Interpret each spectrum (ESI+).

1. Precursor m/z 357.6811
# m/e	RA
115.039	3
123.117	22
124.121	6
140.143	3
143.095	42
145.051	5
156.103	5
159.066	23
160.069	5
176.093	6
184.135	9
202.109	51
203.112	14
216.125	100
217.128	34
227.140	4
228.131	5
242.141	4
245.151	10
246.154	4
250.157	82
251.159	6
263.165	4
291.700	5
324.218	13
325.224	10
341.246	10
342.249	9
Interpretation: No annotation. RT 13.3 min.

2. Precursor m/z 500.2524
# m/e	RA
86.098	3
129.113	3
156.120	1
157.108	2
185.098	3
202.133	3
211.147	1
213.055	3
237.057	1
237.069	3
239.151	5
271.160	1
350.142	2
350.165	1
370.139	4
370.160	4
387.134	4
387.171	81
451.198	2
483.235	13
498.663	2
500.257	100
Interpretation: No annotation. RT 14.0 min.

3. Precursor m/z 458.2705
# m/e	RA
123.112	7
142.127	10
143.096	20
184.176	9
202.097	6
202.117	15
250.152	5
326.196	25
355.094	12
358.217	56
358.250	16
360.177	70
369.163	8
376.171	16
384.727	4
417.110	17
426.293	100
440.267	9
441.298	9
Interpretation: No confident match or formula. RT 14.9 min.

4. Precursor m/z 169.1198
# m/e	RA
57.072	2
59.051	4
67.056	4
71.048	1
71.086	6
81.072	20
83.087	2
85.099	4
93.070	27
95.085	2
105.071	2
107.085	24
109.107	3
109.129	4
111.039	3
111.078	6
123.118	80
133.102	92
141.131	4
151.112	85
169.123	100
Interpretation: Ion formula C10H17O2+; adduct and structure open. RT 15.1 min.

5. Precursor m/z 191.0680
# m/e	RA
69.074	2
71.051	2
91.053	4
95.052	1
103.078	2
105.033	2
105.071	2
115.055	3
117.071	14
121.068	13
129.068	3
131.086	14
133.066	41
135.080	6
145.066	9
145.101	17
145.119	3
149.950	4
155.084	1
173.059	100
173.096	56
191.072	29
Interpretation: Main product ions: 173.059 C11H9O2+, 145.066 C10H9O+, 133.066 C9H9O+, 117.071 C9H9+. Ion formula C11H11O3+; adduct and structure open. RT 15.2 min.

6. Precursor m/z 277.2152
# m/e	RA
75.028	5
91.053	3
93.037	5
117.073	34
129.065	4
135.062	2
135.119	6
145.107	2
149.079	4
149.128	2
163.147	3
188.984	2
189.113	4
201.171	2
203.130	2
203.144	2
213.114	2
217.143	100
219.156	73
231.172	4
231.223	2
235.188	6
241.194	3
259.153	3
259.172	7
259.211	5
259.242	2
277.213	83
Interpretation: Unknown. RT 19.5 min.

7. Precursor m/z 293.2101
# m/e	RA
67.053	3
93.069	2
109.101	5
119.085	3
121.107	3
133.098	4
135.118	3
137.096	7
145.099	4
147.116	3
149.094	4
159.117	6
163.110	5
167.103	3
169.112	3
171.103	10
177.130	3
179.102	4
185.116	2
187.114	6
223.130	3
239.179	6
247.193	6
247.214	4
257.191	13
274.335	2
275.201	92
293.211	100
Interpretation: Ion formula C18H29O3+; adduct and structure open. RT 19.6 min.

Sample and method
Instrument: TripleTOF 5600
Preparation in this study: Cell-free supernatant lyophilized, extracted with cold acetone, resuspended in water:acetonitrile 95:5. Phenyl-Hexyl nanoLC, TripleTOF 5600+ ESI positive, data-dependent acquisition.
Method: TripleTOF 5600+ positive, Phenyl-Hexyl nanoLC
Material: culture medium
Run type: medium control
Treatment: 1 M NaCl (optimal)
Study: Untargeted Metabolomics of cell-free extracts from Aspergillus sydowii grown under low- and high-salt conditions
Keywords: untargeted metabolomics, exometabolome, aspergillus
